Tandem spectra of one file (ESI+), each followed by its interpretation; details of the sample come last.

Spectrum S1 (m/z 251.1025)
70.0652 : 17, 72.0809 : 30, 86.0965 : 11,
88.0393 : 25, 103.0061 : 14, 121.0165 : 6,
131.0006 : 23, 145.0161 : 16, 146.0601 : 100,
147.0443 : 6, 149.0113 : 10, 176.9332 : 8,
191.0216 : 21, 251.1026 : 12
The ion is C12H15N2O4+. Estimated probability 0.96. Observed at 96 s.
Peak assignments: 70.0652: C4H8N+; 72.0809: C4H10N+; 88.0393: C3H6NO2+; 146.0601: C9H8NO+; 147.0443: C9H7O2+; 191.0216: C9H5NO4+•; 251.1026: C12H15N2O4+ precursor

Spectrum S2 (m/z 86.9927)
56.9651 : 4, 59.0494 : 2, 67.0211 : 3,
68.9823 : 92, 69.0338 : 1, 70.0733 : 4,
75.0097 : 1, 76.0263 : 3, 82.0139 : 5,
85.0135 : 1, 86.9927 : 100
No annotation. Observed at 99 s.

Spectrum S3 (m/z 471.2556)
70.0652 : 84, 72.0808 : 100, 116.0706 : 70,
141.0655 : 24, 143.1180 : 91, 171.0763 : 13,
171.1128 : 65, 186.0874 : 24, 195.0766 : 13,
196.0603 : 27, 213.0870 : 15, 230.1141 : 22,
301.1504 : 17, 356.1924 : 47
Likely formula C20H34N6O7 ([M+H]+, ion C20H35N6O7+). Likely class: Polypeptides. Estimated probability 1.00. Observed at 101 s.
Peak assignments: 70.0652: C4H8N+; 72.0808: C4H10N+; 116.0706: C5H10NO2+; 141.0655: C6H9N2O2+; 143.1180: C7H15N2O+; 171.0763: C7H11N2O3+; 171.1128: C8H15N2O2+; 186.0874: C7H12N3O3+; 195.0766: C9H11N2O3+; 196.0603: C9H10NO4+; 213.0870: C9H13N2O4+; 230.1141: C9H16N3O4+; 301.1504: C12H21N4O5+; 356.1924: C15H26N5O5+

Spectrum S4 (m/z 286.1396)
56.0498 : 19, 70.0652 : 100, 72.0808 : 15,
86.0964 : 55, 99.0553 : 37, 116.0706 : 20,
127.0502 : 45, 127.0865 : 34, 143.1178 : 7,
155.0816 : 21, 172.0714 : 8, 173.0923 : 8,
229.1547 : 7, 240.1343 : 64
Ion formula probably C12H20N3O5+. Estimated probability 0.78. Observed at 107 s.
Peak assignments: 56.0498: C3H6N+; 70.0652: C4H8N+; 72.0808: C4H10N+; 86.0964: C5H12N+; 99.0553: C4H7N2O+; 116.0706: C5H10NO2+; 127.0502: C5H7N2O2+; 127.0865: C6H11N2O+; 143.1178: C7H15N2O+; 155.0816: C7H11N2O2+; 172.0714: C6H10N3O3+; 173.0923: C7H13N2O3+; 240.1343: C11H18N3O3+ (loss of CH2O2)

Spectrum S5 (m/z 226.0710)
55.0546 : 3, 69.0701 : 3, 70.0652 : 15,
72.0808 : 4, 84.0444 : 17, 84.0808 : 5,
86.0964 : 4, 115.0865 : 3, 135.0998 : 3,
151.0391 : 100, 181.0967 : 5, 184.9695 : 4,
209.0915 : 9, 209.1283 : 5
Likely formula C10H11NO5 ([M+H]+, ion C10H12NO5+). Likely class: Carboxylic acids and derivatives. Estimated probability 0.94. Observed at 114 s.
Possible structures for C10H11NO5 [M+H]+ (probability): 3-Methoxy-4-hydroxyhippuric acid, COc1cc(C(=O)NCC(=O)O)ccc1O (0.33); not listed (0.67)
Peak assignments: 70.0652: C4H8N+; 84.0444: C4H6NO+; 151.0391: C8H7O3+ (loss of C2H5NO2)

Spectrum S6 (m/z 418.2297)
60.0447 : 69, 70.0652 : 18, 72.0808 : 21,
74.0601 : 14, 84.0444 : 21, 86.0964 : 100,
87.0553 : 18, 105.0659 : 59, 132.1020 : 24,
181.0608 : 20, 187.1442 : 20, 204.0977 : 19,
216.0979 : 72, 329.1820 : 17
Likely formula C17H31N5O7 ([M+H]+, ion C17H32N5O7+). Estimated probability 0.98. Observed at 120 s.
Possible structures for C17H31N5O7 [M+H]+ (probability): CC(C)CC(NC(=O)C(CCC(N)=O)NC(=O)C(N)CO)C(=O)NC(C)C(=O)O (in silico) (0.15); not listed (0.85)
Peak assignments: 60.0447: C2H6NO+; 70.0652: C4H8N+; 72.0808: C4H10N+; 74.0601: C3H8NO+; 84.0444: C4H6NO+; 86.0964: C5H12N+; 87.0553: C3H7N2O+; 105.0659: C3H9N2O2+; 132.1020: C6H14NO2+; 181.0608: C8H9N2O3+; 187.1442: C9H19N2O2+; 204.0977: C7H14N3O4+; 216.0979: C8H14N3O4+; 329.1820: C14H25N4O5+ (loss of C3H7NO2)

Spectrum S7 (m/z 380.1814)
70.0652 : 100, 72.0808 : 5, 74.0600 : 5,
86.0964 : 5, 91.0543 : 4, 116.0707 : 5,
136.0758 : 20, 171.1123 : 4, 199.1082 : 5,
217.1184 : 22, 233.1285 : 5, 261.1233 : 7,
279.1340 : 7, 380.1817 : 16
Likely formula C18H25N3O6 ([M+H]+, ion C18H26N3O6+). Estimated probability 1.00. Observed at 121 s.
Possible structures for C18H25N3O6 [M+H]+ (probability): Tyr-Pro-Thr, CC(O)C(NC(=O)C1CCCN1C(=O)C(N)Cc1ccc(O)cc1)C(=O)O (0.49); Thr-Pro-Tyr, CC(O)C(N)C(=O)N1CCCC1C(=O)NC(Cc1ccc(O)cc1)C(=O)O (0.04); not listed (0.47)
Peak assignments: 70.0652: C4H8N+; 72.0808: C4H10N+; 74.0600: C3H8NO+; 86.0964: C5H12N+; 116.0707: C5H10NO2+; 136.0758: C8H10NO+; 199.1082: C9H15N2O3+; 217.1184: C9H17N2O4+; 233.1285: C13H17N2O2+; 261.1233: C14H17N2O3+; 279.1340: C14H19N2O4+; 380.1817: C18H26N3O6+ precursor

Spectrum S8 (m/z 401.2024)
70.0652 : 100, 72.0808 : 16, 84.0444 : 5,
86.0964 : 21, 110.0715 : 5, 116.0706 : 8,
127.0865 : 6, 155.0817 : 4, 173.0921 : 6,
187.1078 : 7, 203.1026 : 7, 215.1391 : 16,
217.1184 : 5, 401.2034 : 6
The ion is C17H29N4O7+. Another ion of the same compound would help confirm this. Estimated probability 0.90. Observed at 121 s.
Peak assignments: 70.0652: C4H8N+; 72.0808: C4H10N+; 84.0444: C4H6NO+; 86.0964: C5H12N+; 110.0715: C5H8N3+; 116.0706: C5H10NO2+; 127.0865: C6H11N2O+; 173.0921: C7H13N2O3+; 187.1078: C8H15N2O3+; 203.1026: C8H15N2O4+; 215.1391: C10H19N2O3+; 217.1184: C9H17N2O4+; 401.2034: C17H29N4O7+ precursor

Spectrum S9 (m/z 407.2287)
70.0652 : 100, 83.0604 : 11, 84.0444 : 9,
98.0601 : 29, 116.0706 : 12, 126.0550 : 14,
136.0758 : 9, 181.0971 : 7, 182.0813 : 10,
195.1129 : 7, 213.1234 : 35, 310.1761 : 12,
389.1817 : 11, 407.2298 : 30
Likely formula C20H30N4O5 ([M+H]+, ion C20H31N4O5+). Estimated probability 0.96. Observed at 122 s.
Possible structures for C20H30N4O5 [M+H]+ (probability): O=C(O)C1CCCN1C(=O)C1CCCN1C(=O)C1CCCN1C(=O)C1CCCN1 (in silico) (0.22); O=C(OC(=O)C1CCCN1C(=O)C1CCCN1)C1CCCN1C(=O)C1CCCN1 (0.03); not listed (0.75)
Peak assignments: 70.0652: C4H8N+; 83.0604: C4H7N2+; 84.0444: C4H6NO+; 98.0601: C5H8NO+; 116.0706: C5H10NO2+; 126.0550: C6H8NO2+; 136.0758: C8H10NO+; 181.0971: C9H13N2O2+; 182.0813: C9H12NO3+; 195.1129: C10H15N2O2+; 213.1234: C10H17N2O3+; 310.1761: C15H24N3O4+ (loss of C5H7NO); 407.2298: C20H31N4O5+ precursor

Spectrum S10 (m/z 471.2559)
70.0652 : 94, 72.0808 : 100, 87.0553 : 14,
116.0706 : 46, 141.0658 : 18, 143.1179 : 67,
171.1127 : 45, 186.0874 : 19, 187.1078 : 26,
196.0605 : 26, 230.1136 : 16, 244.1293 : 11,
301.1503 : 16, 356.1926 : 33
Likely formula C20H34N6O7 ([M+H]+, ion C20H35N6O7+). Likely class: Polypeptides. Estimated probability 1.00. Observed at 123 s.
Peak assignments: 70.0652: C4H8N+; 72.0808: C4H10N+; 87.0553: C3H7N2O+; 116.0706: C5H10NO2+; 141.0658: C6H9N2O2+; 143.1179: C7H15N2O+; 171.1127: C8H15N2O2+; 186.0874: C7H12N3O3+; 187.1078: C8H15N2O3+; 196.0605: C9H10NO4+; 230.1136: C9H16N3O4+; 244.1293: C10H18N3O4+; 301.1503: C12H21N4O5+; 356.1926: C15H26N5O5+

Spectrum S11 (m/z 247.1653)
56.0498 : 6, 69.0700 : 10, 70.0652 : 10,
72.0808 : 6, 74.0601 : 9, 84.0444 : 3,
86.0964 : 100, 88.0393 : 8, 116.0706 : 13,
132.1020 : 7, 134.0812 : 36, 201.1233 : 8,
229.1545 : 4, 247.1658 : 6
The ion is C11H23N2O4+. Likely class: Carboxylic acids and derivatives. Estimated probability 1.00. Observed at 124 s.
Peak assignments: 56.0498: C3H6N+; 69.0700: C5H9+; 70.0652: C4H8N+; 72.0808: C4H10N+; 74.0601: C3H8NO+; 86.0964: C5H12N+; 88.0393: C3H6NO2+; 116.0706: C5H10NO2+; 132.1020: C6H14NO2+; 134.0812: C5H12NO3+; 201.1233: C9H17N2O3+ (loss of C2H6O); 247.1658: C11H23N2O4+ precursor

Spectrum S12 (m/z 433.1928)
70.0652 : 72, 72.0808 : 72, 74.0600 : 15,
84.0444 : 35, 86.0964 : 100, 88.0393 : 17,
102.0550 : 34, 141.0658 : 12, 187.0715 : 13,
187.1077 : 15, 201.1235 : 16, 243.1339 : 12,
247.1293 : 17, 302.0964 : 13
Likely formula C17H28N4O9 ([M+H]+, ion C17H29N4O9+). Estimated probability 0.94. Observed at 124 s.
Peak assignments: 70.0652: C4H8N+; 72.0808: C4H10N+; 74.0600: C3H8NO+; 84.0444: C4H6NO+; 86.0964: C5H12N+; 88.0393: C3H6NO2+; 102.0550: C4H8NO2+; 141.0658: C6H9N2O2+; 187.0715: C7H11N2O4+; 187.1077: C8H15N2O3+; 201.1235: C9H17N2O3+; 243.1339: C11H19N2O4+; 247.1293: C10H19N2O5+

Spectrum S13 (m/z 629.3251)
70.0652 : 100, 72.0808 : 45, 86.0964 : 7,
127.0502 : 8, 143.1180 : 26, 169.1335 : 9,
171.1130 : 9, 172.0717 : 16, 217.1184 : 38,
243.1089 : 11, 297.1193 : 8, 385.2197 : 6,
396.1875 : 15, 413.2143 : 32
Likely formula C26H44N8O10 ([M+H]+, ion C26H45N8O10+). Estimated probability 0.94. Observed at 125 s.
Peak assignments: 70.0652: C4H8N+; 72.0808: C4H10N+; 86.0964: C5H12N+; 127.0502: C5H7N2O2+; 143.1180: C7H15N2O+; 169.1335: C9H17N2O+; 171.1130: C8H15N2O2+; 172.0717: C6H10N3O3+; 217.1184: C9H17N2O4+; 243.1089: C9H15N4O4+; 297.1193: C12H17N4O5+; 385.2197: C16H29N6O5+

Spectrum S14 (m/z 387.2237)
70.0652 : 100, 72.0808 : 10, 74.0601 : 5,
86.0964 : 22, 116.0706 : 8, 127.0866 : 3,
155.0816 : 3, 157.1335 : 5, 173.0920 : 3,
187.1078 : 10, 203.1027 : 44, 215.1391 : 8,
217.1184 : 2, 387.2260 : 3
Likely formula C17H30N4O6 ([M+H]+, ion C17H31N4O6+). Estimated probability 1.00. Observed at 126 s.
Peak assignments: 70.0652: C4H8N+; 72.0808: C4H10N+; 74.0601: C3H8NO+; 86.0964: C5H12N+; 116.0706: C5H10NO2+; 157.1335: C8H17N2O+; 187.1078: C8H15N2O3+; 203.1027: C8H15N2O4+; 215.1391: C10H19N2O3+; 387.2260: C17H31N4O6+ precursor

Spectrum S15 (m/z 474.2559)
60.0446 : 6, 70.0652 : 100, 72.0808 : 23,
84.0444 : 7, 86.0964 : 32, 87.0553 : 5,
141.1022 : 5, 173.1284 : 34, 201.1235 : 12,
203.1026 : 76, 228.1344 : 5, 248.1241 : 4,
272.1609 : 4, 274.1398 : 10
Likely formula C20H35N5O8 ([M+H]+, ion C20H36N5O8+). Estimated probability 0.93. Observed at 127 s.
Peak assignments: 60.0446: C2H6NO+; 70.0652: C4H8N+; 72.0808: C4H10N+; 84.0444: C4H6NO+; 86.0964: C5H12N+; 87.0553: C3H7N2O+; 141.1022: C7H13N2O+; 173.1284: C8H17N2O2+; 201.1235: C9H17N2O3+; 203.1026: C8H15N2O4+; 228.1344: C10H18N3O3+; 248.1241: C9H18N3O5+; 272.1609: C12H22N3O4+; 274.1398: C11H20N3O5+

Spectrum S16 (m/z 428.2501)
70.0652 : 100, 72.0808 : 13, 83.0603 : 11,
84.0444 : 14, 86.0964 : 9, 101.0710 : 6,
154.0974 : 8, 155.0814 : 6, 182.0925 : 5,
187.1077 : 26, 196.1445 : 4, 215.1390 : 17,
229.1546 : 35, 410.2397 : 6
Likely formula C19H33N5O6 ([M+H]+, ion C19H34N5O6+). Likely class: Polypeptides. Estimated probability 0.99. Observed at 128 s.
Peak assignments: 70.0652: C4H8N+; 72.0808: C4H10N+; 83.0603: C4H7N2+; 84.0444: C4H6NO+; 86.0964: C5H12N+; 101.0710: C4H9N2O+; 154.0974: C7H12N3O+; 155.0814: C7H11N2O2+; 182.0925: C8H12N3O2+; 187.1077: C8H15N2O3+; 196.1445: C10H18N3O+; 215.1390: C10H19N2O3+; 229.1546: C11H21N2O3+; 410.2397: C19H32N5O5+ (loss of H2O)

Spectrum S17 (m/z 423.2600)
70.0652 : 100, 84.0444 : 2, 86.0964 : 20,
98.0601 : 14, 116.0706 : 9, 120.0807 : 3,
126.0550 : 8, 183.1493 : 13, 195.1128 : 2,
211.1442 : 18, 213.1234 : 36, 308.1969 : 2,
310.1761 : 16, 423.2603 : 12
Likely formula C21H34N4O5 ([M+H]+, ion C21H35N4O5+). Likely class: Polypeptides. Estimated probability 0.99. Observed at 130 s.
Possible structures for C21H34N4O5 [M+H]+ (probability): CC(C)CC(N)C(=O)N1CCCC1C(=O)N1CCCC1C(=O)N1CCCC1C(=O)O (in silico) (0.12); CCC(C)C(N)C(=O)N1CCCC1C(=O)N1CCCC1C(=O)N1CCCC1C(=O)O (in silico) (0.09); not listed (0.79)
Peak assignments: 70.0652: C4H8N+; 86.0964: C5H12N+; 98.0601: C5H8NO+; 116.0706: C5H10NO2+; 126.0550: C6H8NO2+; 183.1493: C10H19N2O+; 211.1442: C11H19N2O2+; 213.1234: C10H17N2O3+; 310.1761: C15H24N3O4+; 423.2603: C21H35N4O5+ precursor

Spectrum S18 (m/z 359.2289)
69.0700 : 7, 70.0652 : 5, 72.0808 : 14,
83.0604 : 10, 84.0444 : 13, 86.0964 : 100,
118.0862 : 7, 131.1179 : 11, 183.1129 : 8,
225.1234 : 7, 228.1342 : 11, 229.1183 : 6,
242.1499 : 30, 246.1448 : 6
Likely formula C16H30N4O5 ([M+H]+, ion C16H31N4O5+). Likely class: Carboxylic acids and derivatives. Estimated probability 0.98. Observed at 132 s.
Possible structures for C16H30N4O5 [M+H]+ (probability): Ile-Gln-Val, CCC(C)C(N)C(=O)NC(CCC(N)=O)C(=O)NC(C(=O)O)C(C)C (0.19); Leu-Gln-Val, CC(C)CC(N)C(=O)NC(CCC(N)=O)C(=O)NC(C(=O)O)C(C)C (0.11); not listed (0.70)
Peak assignments: 69.0700: C5H9+; 70.0652: C4H8N+; 72.0808: C4H10N+; 83.0604: C4H7N2+; 84.0444: C4H6NO+; 86.0964: C5H12N+; 118.0862: C5H12NO2+; 131.1179: C6H15N2O+; 183.1129: C9H15N2O2+; 225.1234: C11H17N2O3+; 228.1342: C10H18N3O3+; 229.1183: C10H17N2O4+; 242.1499: C11H20N3O3+; 246.1448: C10H20N3O4+

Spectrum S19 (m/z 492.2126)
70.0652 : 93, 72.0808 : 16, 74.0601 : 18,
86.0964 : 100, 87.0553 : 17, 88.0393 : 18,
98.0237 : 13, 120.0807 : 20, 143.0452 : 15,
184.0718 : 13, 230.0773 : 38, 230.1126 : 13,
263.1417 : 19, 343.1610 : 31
Likely formula C19H33N5O8S ([M+H]+, ion C19H34N5O8S+). Likely class: Polypeptides. Estimated probability 0.97. Observed at 133 s.
Possible structures for C19H33N5O8S [M+H]+ (probability): CCC(C)C(NC(=O)C(CC(=O)O)NC(=O)C(N)CC(N)=O)C(=O)NC(CCSC)C(=O)O (in silico) (0.08); CCC(C)C(NC(=O)C(CC(N)=O)NC(=O)C(N)CC(=O)O)C(=O)NC(CCSC)C(=O)O (in silico) (0.03); not listed (0.89)
Peak assignments: 70.0652: C4H8N+; 72.0808: C4H10N+; 74.0601: C3H8NO+; 86.0964: C5H12N+; 87.0553: C3H7N2O+; 88.0393: C3H6NO2+; 98.0237: C4H4NO2+; 120.0807: C8H10N+; 143.0452: C5H7N2O3+; 184.0718: C7H10N3O3+; 230.0773: C8H12N3O5+; 343.1610: C14H23N4O6+

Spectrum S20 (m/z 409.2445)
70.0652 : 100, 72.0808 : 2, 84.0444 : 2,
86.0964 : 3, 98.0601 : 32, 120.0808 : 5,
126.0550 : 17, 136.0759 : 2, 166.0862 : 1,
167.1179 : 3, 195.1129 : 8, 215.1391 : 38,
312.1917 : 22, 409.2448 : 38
Likely formula C20H32N4O5 ([M+H]+, ion C20H33N4O5+). Likely class: Polypeptides. Estimated probability 1.00. Observed at 133 s.
Possible structures for C20H32N4O5 [M+H]+ (probability): CC(C)C(NC(=O)C1CCCN1C(=O)C1CCCN1C(=O)C1CCCN1)C(=O)O (in silico) (0.22); not listed (0.78)
Peak assignments: 70.0652: C4H8N+; 98.0601: C5H8NO+; 120.0808: C8H10N+; 126.0550: C6H8NO2+; 195.1129: C10H15N2O2+; 215.1391: C10H19N2O3+; 312.1917: C15H26N3O4+ (loss of C5H7NO); 409.2448: C20H33N4O5+ precursor

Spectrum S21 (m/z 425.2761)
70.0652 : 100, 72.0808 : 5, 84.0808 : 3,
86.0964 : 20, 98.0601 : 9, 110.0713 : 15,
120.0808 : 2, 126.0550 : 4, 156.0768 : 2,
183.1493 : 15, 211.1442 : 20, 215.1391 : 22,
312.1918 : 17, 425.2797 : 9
Likely formula C21H36N4O5 ([M+H]+, ion C21H37N4O5+). Likely class: Polypeptides. Estimated probability 1.00. Observed at 136 s.
Possible structures for C21H36N4O5 [M+H]+ (probability): CCC(C)C(N)C(=O)N1CCCC1C(=O)N1CCCC1C(=O)NC(C(=O)O)C(C)C (in silico) (0.12); CC(C)CC(N)C(=O)N1CCCC1C(=O)N1CCCC1C(=O)NC(C(=O)O)C(C)C (in silico) (0.06); not listed (0.82)
Peak assignments: 70.0652: C4H8N+; 72.0808: C4H10N+; 86.0964: C5H12N+; 98.0601: C5H8NO+; 110.0713: C5H8N3+; 183.1493: C10H19N2O+; 211.1442: C11H19N2O2+; 215.1391: C10H19N2O3+; 312.1918: C15H26N3O4+; 425.2797: C21H37N4O5+ precursor

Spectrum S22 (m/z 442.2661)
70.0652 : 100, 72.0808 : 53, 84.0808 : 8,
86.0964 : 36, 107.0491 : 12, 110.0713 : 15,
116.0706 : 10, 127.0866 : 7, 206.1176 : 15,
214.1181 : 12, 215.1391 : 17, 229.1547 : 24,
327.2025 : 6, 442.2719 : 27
Likely formula C20H35N5O6 ([M+H]+, ion C20H36N5O6+). Estimated probability 0.96. Observed at 137 s.
Possible structures for C20H35N5O6 [M+H]+ (probability): CCC(C)C(NC(=O)C1CCCN1C(=O)C(NC(=O)C(N)CC(N)=O)C(C)C)C(=O)O (in silico) (0.10); CC(C)CC(NC(=O)C1CCCN1C(=O)C(NC(=O)C(N)CC(N)=O)C(C)C)C(=O)O (in silico) (0.05); not listed (0.85)
Peak assignments: 70.0652: C4H8N+; 72.0808: C4H10N+; 84.0808: C5H10N+; 86.0964: C5H12N+; 107.0491: C7H7O+; 110.0713: C5H8N3+; 116.0706: C5H10NO2+; 127.0866: C6H11N2O+; 206.1176: C12H16NO2+; 214.1181: C9H16N3O3+; 215.1391: C10H19N2O3+; 229.1547: C11H21N2O3+; 327.2025: C15H27N4O4+

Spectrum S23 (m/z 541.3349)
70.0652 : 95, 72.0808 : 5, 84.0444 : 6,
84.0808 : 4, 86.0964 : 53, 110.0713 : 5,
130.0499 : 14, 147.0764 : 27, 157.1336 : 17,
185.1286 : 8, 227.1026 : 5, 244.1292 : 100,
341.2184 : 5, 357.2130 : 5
Likely formula C25H44N6O7 ([M+H]+, ion C25H45N6O7+). Likely class: Polypeptides. Estimated probability 0.98. Observed at 137 s.
Peak assignments: 70.0652: C4H8N+; 72.0808: C4H10N+; 84.0444: C4H6NO+; 84.0808: C5H10N+; 86.0964: C5H12N+; 110.0713: C5H8N3+; 130.0499: C5H8NO3+; 147.0764: C5H11N2O3+; 157.1336: C8H17N2O+; 185.1286: C9H17N2O2+; 227.1026: C10H15N2O4+; 244.1292: C10H18N3O4+; 341.2184: C16H29N4O4+; 357.2130: C16H29N4O5+

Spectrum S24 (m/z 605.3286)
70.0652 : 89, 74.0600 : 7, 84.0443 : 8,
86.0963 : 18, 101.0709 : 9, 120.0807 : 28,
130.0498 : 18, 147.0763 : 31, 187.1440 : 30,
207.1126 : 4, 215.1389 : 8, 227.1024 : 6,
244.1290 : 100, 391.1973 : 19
Likely formula C29H44N6O8 ([M+H]+, ion C29H45N6O8+). Likely class: Polypeptides. Estimated probability 0.93. Observed at 139 s.
Peak assignments: 70.0652: C4H8N+; 74.0600: C3H8NO+; 84.0443: C4H6NO+; 86.0963: C5H12N+; 101.0709: C4H9N2O+; 120.0807: C8H10N+; 130.0498: C5H8NO3+; 147.0763: C5H11N2O3+; 187.1440: C9H19N2O2+; 215.1389: C10H19N2O3+; 227.1024: C10H15N2O4+; 244.1290: C10H18N3O4+; 391.1973: C19H27N4O5+

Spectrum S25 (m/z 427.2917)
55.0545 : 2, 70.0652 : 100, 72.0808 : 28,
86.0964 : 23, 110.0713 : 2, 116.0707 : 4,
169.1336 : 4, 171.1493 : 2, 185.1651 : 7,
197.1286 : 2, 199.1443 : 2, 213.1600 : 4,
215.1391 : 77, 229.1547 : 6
Likely formula C21H38N4O5 ([M+H]+, ion C21H39N4O5+). Likely class: Polypeptides. Estimated probability 0.99. Observed at 140 s.
Possible structures for C21H38N4O5 [M+H]+ (probability): CC(C)CC(NC(=O)C(N)C(C)C)C(=O)N1CCCC1C(=O)NC(C(=O)O)C(C)C (0.15); CCC(C)C(NC(=O)C(N)C(C)C)C(=O)N1CCCC1C(=O)NC(C(=O)O)C(C)C (in silico) (0.07); not listed (0.78)
Peak assignments: 70.0652: C4H8N+; 72.0808: C4H10N+; 86.0964: C5H12N+; 185.1651: C10H21N2O+; 213.1600: C11H21N2O2+; 215.1391: C10H19N2O3+; 229.1547: C11H21N2O3+

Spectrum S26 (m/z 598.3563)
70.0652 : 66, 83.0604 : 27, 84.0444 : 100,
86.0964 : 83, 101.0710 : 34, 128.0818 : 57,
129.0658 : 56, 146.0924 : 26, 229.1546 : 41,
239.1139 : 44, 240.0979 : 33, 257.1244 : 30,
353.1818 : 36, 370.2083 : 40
Likely formula C27H47N7O8 ([M+H]+, ion C27H48N7O8+). Likely class: Polypeptides. Estimated probability 1.00. Observed at 140 s.
Possible structures for C27H47N7O8 [M+H]+ (probability): CC(C)CC(NC(=O)C(CCC(N)=O)NC(=O)C(N)CCC(N)=O)C(=O)NC(CC(C)C)C(=O)N1CCCC1C(=O)O (in silico) (0.07); CCC(C)C(NC(=O)C(CCC(N)=O)NC(=O)C(N)CCC(N)=O)C(=O)NC(CC(C)C)C(=O)N1CCCC1C(=O)O (in silico) (0.07); not listed (0.86)
Peak assignments: 70.0652: C4H8N+; 83.0604: C4H7N2+; 84.0444: C4H6NO+; 86.0964: C5H12N+; 101.0710: C4H9N2O+; 128.0818: C5H10N3O+; 129.0658: C5H9N2O2+; 146.0924: C5H12N3O2+; 229.1546: C11H21N2O3+; 239.1139: C10H15N4O3+; 240.0979: C10H14N3O4+; 257.1244: C10H17N4O4+; 353.1818: C16H25N4O5+; 370.2083: C16H28N5O5+

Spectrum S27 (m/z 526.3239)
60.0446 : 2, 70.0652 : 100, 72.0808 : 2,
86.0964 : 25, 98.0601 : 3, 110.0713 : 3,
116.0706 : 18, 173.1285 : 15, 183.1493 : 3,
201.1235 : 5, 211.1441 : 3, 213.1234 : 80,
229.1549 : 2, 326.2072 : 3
The ion is C25H44N5O7+. Likely class: Polypeptides. Estimated probability 0.97. Observed at 141 s.
Peak assignments: 70.0652: C4H8N+; 86.0964: C5H12N+; 116.0706: C5H10NO2+; 173.1285: C8H17N2O2+; 201.1235: C9H17N2O3+; 213.1234: C10H17N2O3+

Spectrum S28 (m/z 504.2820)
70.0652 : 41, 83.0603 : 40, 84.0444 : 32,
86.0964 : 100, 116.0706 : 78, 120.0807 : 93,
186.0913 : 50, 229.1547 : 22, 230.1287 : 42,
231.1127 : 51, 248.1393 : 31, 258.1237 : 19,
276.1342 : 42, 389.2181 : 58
Likely formula C25H37N5O6 ([M+H]+, ion C25H38N5O6+). Estimated probability 0.99. Observed at 141 s.
Possible structures for C25H37N5O6 [M+H]+ (probability): CCC(C)C(NC(=O)C(Cc1ccccc1)NC(=O)C(N)CCC(N)=O)C(=O)N1CCCC1C(=O)O (in silico) (0.09); CC(C)CC(NC(=O)C(Cc1ccccc1)NC(=O)C(N)CCC(N)=O)C(=O)N1CCCC1C(=O)O (in silico) (0.06); not listed (0.85)
Peak assignments: 70.0652: C4H8N+; 83.0603: C4H7N2+; 84.0444: C4H6NO+; 86.0964: C5H12N+; 116.0706: C5H10NO2+; 120.0807: C8H10N+; 186.0913: C12H12NO+; 229.1547: C11H21N2O3+; 230.1287: C13H16N3O+; 231.1127: C13H15N2O2+; 248.1393: C13H18N3O2+; 258.1237: C14H16N3O2+; 276.1342: C14H18N3O3+; 389.2181: C20H29N4O4+

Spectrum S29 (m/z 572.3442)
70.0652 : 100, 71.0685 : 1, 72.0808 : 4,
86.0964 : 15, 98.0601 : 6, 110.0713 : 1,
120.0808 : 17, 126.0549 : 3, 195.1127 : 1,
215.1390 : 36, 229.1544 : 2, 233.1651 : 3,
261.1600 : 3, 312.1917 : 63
Likely formula C30H45N5O6 ([M+H]+, ion C30H46N5O6+). Likely class: Polypeptides. Estimated probability 0.99. Observed at 143 s.
Possible structures for C30H45N5O6 [M+H]+ (probability): CCC(C)C(NC(=O)C(N)Cc1ccccc1)C(=O)N1CCCC1C(=O)N1CCCC1C(=O)NC(C(=O)O)C(C)C (in silico) (0.05); CC(C)CC(NC(=O)C(N)Cc1ccccc1)C(=O)N1CCCC1C(=O)N1CCCC1C(=O)NC(C(=O)O)C(C)C (in silico) (0.04); CCC(C)C(N)C(=O)NC(Cc1ccccc1)C(=O)N1CCCC1C(=O)N1CCCC1C(=O)NC(C(=O)O)C(C)C (in silico) (0.03); not listed (0.88)
Peak assignments: 70.0652: C4H8N+; 86.0964: C5H12N+; 98.0601: C5H8NO+; 120.0808: C8H10N+; 215.1390: C10H19N2O3+; 312.1917: C15H26N3O4+

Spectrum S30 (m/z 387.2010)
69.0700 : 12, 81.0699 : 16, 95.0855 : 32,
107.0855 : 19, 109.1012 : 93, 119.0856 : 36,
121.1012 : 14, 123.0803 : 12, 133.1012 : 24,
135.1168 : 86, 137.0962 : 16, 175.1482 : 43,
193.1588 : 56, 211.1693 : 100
The ion is C19H31O8+. Estimated probability 1.00. Observed at 145 s.
Peak assignments: 69.0700: C5H9+; 81.0699: C6H9+; 95.0855: C7H11+; 107.0855: C8H11+; 109.1012: C8H13+; 119.0856: C9H11+; 121.1012: C9H13+; 123.0803: C8H11O+; 133.1012: C10H13+; 135.1168: C10H15+; 137.0962: C9H13O+; 175.1482: C13H19+; 193.1588: C13H21O+; 211.1693: C13H23O2+

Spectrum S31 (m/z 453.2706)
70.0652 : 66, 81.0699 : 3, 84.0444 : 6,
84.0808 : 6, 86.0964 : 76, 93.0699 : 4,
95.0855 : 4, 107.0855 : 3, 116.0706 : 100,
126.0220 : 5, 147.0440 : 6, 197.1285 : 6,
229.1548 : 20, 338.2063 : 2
The ion is C22H37N4O6+. Estimated probability 0.98. Observed at 147 s.
Peak assignments: 70.0652: C4H8N+; 84.0444: C4H6NO+; 84.0808: C5H10N+; 86.0964: C5H12N+; 93.0699: C7H9+; 116.0706: C5H10NO2+; 147.0440: C9H7O2+; 197.1285: C10H17N2O2+; 229.1548: C11H21N2O3+

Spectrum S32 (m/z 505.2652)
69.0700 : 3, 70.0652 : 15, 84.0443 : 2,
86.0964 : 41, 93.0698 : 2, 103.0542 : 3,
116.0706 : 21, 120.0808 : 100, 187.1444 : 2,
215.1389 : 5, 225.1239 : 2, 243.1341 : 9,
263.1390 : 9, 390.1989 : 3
Likely formula C25H36N4O7 ([M+H]+, ion C25H37N4O7+). Likely class: Carboxylic acids and derivatives. Estimated probability 0.99. Observed at 148 s.
Peak assignments: 70.0652: C4H8N+; 86.0964: C5H12N+; 116.0706: C5H10NO2+; 120.0808: C8H10N+; 215.1389: C10H19N2O3+; 243.1341: C11H19N2O4+; 263.1390: C14H19N2O3+

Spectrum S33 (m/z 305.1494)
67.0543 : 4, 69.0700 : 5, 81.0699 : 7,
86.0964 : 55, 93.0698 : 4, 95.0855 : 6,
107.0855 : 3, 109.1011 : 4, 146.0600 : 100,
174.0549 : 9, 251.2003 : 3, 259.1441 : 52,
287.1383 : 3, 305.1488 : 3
Likely formula C16H20N2O4 ([M+H]+, ion C16H21N2O4+). Likely class: Carboxylic acids and derivatives. Estimated probability 0.96. Observed at 149 s.
Possible structures for C16H20N2O4 [M+H]+ (probability): CCC(C)C(NC(=O)CC1C(=O)Nc2ccccc21)C(=O)O (in silico) (0.19); not listed (0.81)
Peak assignments: 67.0543: C5H7+; 69.0700: C5H9+; 81.0699: C6H9+; 86.0964: C5H12N+; 93.0698: C7H9+; 95.0855: C7H11+; 109.1011: C8H13+; 146.0600: C9H8NO+; 174.0549: C10H8NO2+; 259.1441: C15H19N2O2+ (loss of CH2O2); 305.1488: C16H21N2O4+ precursor

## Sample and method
Organism or sample type: Mus musculus
MS platform: Q Exactive
Study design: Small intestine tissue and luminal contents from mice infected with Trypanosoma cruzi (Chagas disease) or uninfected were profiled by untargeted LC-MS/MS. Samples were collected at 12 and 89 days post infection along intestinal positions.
Run details: time: 12 days post infection; treatment: uninfected control; method: C8 reverse phase, positive mode, Q Exactive ddMS2; material: small intestine contents
Data set: Mice GIMap Small-Intestine Positive
